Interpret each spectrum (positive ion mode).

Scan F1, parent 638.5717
mz[339.2896]=1.00 = C21H39O3+
mz[603.5366]=0.63 = C39H71O4+
mz[337.0242]=0.34
mz[526.1819]=0.32
mz[95.0862]=0.20 = C7H11+
mz[57.0707]=0.12 = C4H9+
mz[582.2432]=0.12
mz[394.0910]=0.11
mz[69.0707]=0.11 = C5H9+
mz[338.0278]=0.10
mz[97.1019]=0.09 = C7H13+
mz[393.0884]=0.09
mz[121.1013]=0.08 = C9H13+
mz[81.0705]=0.08 = C6H9+
mz[83.0862]=0.07 = C6H11+
mz[147.1177]=0.07 = C11H15+
mz[67.0549]=0.07 = C5H7+
mz[109.1018]=0.06 = C8H13+
mz[71.0864]=0.06 = C5H11+
mz[83.0499]=0.05 = C5H7O+
mz[136.0077]=0.05
mz[135.1176]=0.05 = C10H15+
What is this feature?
diacylglycerol; DG 18:1_18:1; C39H72O5; [M+NH4]+. Double-bond positions are not determined. tR 26.3 min.

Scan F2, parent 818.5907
mz[633.5814]=1.00
mz[184.0733]=0.42
mz[95.0860]=0.22 = C7H11+
mz[83.0861]=0.20 = C6H11+
mz[81.0709]=0.19 = C6H9+
mz[57.0708]=0.17 = C4H9+
mz[71.0865]=0.16 = C5H11+
mz[69.0707]=0.14 = C5H9+
mz[97.1021]=0.11 = C7H13+
mz[67.0551]=0.11 = C5H7+
mz[109.1018]=0.11 = C8H13+
mz[85.1019]=0.04 = C6H13+
mz[111.1170]=0.04
mz[121.1014]=0.04
mz[86.0970]=0.03
mz[123.1174]=0.03
mz[703.6632]=0.03
mz[380.3155]=0.03
mz[185.0768]=0.02
mz[376.2769]=0.02
mz[155.0127]=0.02
mz[488.1468]=0.02
Best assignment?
Fragments are those of a phosphatidylserine. Mass fits PS 38:1, C44H84NO10P, as [M+H]+. tR 26.3 min.

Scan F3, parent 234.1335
mz[217.1072]=1.00 = C10H17O5+
mz[173.0812]=0.32 = C8H13O4+
mz[155.0704]=0.16 = C8H11O3+
mz[111.0445]=0.13 = C6H7O2+
mz[199.0965]=0.04
Identity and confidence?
Ion formula C10H20NO5+; adduct and structure open. tR 26.3 min.

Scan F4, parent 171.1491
mz[58.0660]=1.00 = C3H8N+
mz[171.1498]=0.45 = C9H19N2O+ (precursor)
mz[129.1025]=0.20 = C6H13N2O+
mz[89.0715]=0.19 = C3H9N2O+
mz[72.0452]=0.10 = C3H6NO+
mz[83.0863]=0.05 = C6H11+
mz[111.0922]=0.04 = C6H11N2+
mz[69.0706]=0.03
mz[73.0292]=0.03
mz[107.0858]=0.03
mz[153.0909]=0.03
mz[114.0918]=0.02
mz[55.0551]=0.02
mz[95.0869]=0.02
mz[57.0709]=0.02
mz[125.0968]=0.02
mz[86.0974]=0.02
What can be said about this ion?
Ion formula C9H19N2O+; adduct and structure open. tR 26.4 min.
Structure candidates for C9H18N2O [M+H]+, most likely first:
- 3-Cyclohexyl-1,1-dimethylurea, CN(C)C(=O)NC1CCCCC1 0.11
- something else 0.89

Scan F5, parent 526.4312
mz[526.4319]=1.00 = C27H60NO8+ (precursor)
mz[89.0603]=0.58
mz[133.0859]=0.29
mz[327.2008]=0.28
mz[509.4049]=0.16 = C27H57O8+
mz[385.2709]=0.07
mz[451.0249]=0.05
mz[250.7902]=0.04
mz[329.8040]=0.04
What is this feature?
Ion C27H60NO8+, likely [M+NH4]+ of C27H56O8; structure open. tR 26.4 min.
Structure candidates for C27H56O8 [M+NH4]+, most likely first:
- CCCCCCCCCCCCCOCCOCCOCCOCCOCCOCCOCCO 0.19
- CCCCCCCCCCCC(C)OCCOCCOCCOCCOCCOCCOCCO (in silico) 0.10
- something else 0.71

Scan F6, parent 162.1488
mz[162.1489]=1.00 = C8H20NO2+ (precursor)
mz[144.1384]=0.96 = C8H18NO+
mz[126.1280]=0.23 = C8H16N+
mz[86.0972]=0.17 = C5H12N+
mz[102.0920]=0.16 = C5H12NO+
mz[76.0764]=0.13 = C3H10NO+
mz[58.0660]=0.08 = C3H8N+
mz[127.1118]=0.07 = C8H15O+
mz[84.0815]=0.04 = C5H10N+
mz[69.0709]=0.03
Best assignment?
Ion formula C8H20NO2+; adduct and structure open. tR 26.4 min.

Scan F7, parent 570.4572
mz[570.4565]=1.00 = C29H64NO9+ (precursor)
mz[89.0602]=0.79 = C4H9O2+
mz[133.0865]=0.36 = C6H13O3+
mz[371.2260]=0.25
mz[198.7950]=0.06
mz[291.9241]=0.06
mz[88.9690]=0.05
What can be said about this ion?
Ion C29H64NO9+, likely [M+NH4]+ of C29H60O9; structure open. tR 26.4 min.
Structure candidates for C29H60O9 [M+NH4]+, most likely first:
- CCCCCCCCCCCC(C)OCCOCCOCCOCCOCCOCCOCCOCCO 0.26
- CCCCCCCCCCCCCOCCOCCOCCOCCOCCOCCOCCOCCO 0.14
- CCCCCCCCCCC(CC)OCCOCCOCCOCCOCCOCCOCCOCCO (in silico) 0.04
- CCCCCCC(CCCCCC)OCCOCCOCCOCCOCCOCCOCCOCCO (in silico) 0.03
- something else 0.53

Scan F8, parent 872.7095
mz[184.0734]=1.00
mz[872.7142]=0.40 = C50H99NO8P+ (precursor)
mz[687.6252]=0.19
mz[86.0972]=0.11 = C5H12N+
mz[95.0864]=0.05 = C7H11+
mz[125.0003]=0.05 = C2H6O4P+
mz[72.9467]=0.02
mz[723.9478]=0.02
Identity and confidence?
Lipid: PC 42:1 (C50H98NO8P, [M+H]+). tR 26.4 min.

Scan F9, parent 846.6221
mz[661.6116]=1.00
mz[184.0734]=0.97
mz[846.6342]=0.31 = C46H89NO10P+ (precursor)
mz[95.0862]=0.27 = C7H11+
mz[97.1017]=0.15 = C7H13+
mz[81.0705]=0.14 = C6H9+
mz[71.0864]=0.14 = C5H11+
mz[69.0707]=0.08 = C5H9+
mz[67.0551]=0.07 = C5H7+
mz[83.0862]=0.07 = C6H11+
mz[85.1018]=0.06 = C6H13+
mz[121.1014]=0.06 = C9H13+
mz[109.1016]=0.06 = C8H13+
mz[86.0970]=0.06
mz[723.8983]=0.06
mz[107.0860]=0.04
mz[323.7305]=0.03
mz[249.1061]=0.03
mz[185.0774]=0.03
mz[149.8376]=0.03
mz[65.0330]=0.03
Best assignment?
Fragments are those of a phosphatidylserine. Mass fits PS 40:1, C46H88NO10P, as [M+H]+. Sum composition; the individual chains are not resolved. tR 26.4 min.

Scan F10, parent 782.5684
mz[184.0735]=1.00
mz[782.5671]=0.43 = C42H82NNaO8P+ (precursor)
mz[86.0970]=0.13 = C5H12N+
mz[146.9822]=0.10 = C2H5NaO4P+
mz[60.0817]=0.03
mz[125.0002]=0.03
mz[264.2693]=0.03
mz[71.0865]=0.02
mz[81.0706]=0.02
Best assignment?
Ion formula C42H82NNaO8P+; adduct and structure open. Likely class: Glycerophospholipids. tR 26.4 min.

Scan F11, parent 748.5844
mz[184.0733]=1.00
mz[633.5820]=0.62
mz[607.5647]=0.41
mz[95.0862]=0.25 = C7H11+
mz[71.0863]=0.21 = C5H11+
mz[57.0708]=0.14 = C4H9+
mz[86.0971]=0.13 = C5H12N+
mz[81.0705]=0.10 = C6H9+
mz[69.0709]=0.09 = C5H9+
mz[385.2718]=0.09 = C18H42O6P+
mz[723.8951]=0.09
mz[67.0549]=0.08 = C5H7+
mz[97.1019]=0.07 = C7H13+
mz[300.7478]=0.07
mz[291.2719]=0.07
mz[443.9031]=0.07
mz[364.2638]=0.07
mz[638.1332]=0.06
mz[464.2273]=0.06
mz[109.1019]=0.06 = C8H13+
mz[83.0862]=0.06 = C6H11+
mz[85.1017]=0.06 = C6H13+
mz[104.9847]=0.05
mz[90.0916]=0.05 = C4H12NO+
mz[56.9622]=0.05
Identity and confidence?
Ion formula C41H83NO8P+; adduct and structure open. tR 26.4 min.

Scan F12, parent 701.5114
mz[603.5355]=1.00 = C39H71O4+
mz[95.0863]=0.13 = C7H11+
mz[83.0863]=0.12 = C6H11+
mz[121.1017]=0.12 = C9H13+
mz[135.1166]=0.10 = C10H15+
mz[69.0708]=0.09 = C5H9+
mz[81.0705]=0.06 = C6H9+
mz[97.1018]=0.05 = C7H13+
mz[339.2890]=0.05
mz[55.0552]=0.05 = C4H7+
mz[155.0100]=0.04 = C3H8O5P+
mz[107.0861]=0.04
mz[149.1336]=0.04
mz[701.5217]=0.03 = C39H74O8P+ (precursor)
mz[109.1016]=0.03
mz[221.7956]=0.03
mz[88.1066]=0.02
Best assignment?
Ion C39H74O8P+, likely [M+H]+ of C39H73O8P; structure open. Likely class: Glycerophospholipids. tR 26.4 min.

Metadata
Sample origin: Mus musculus
MS platform: Q Exactive
Study design: LC-MS/MS data from mouse whole brain lipid extracts and lipid standard mixes were acquired to support FDR-controlled metabolite annotation for imaging mass spectrometry. The runs differ mainly in collision energy and sample type (brain extract vs standard mix).
Method: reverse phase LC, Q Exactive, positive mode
Material: whole brain
Extract: chloroform lipid extract, 3x diluted
Genotype: wild type
Data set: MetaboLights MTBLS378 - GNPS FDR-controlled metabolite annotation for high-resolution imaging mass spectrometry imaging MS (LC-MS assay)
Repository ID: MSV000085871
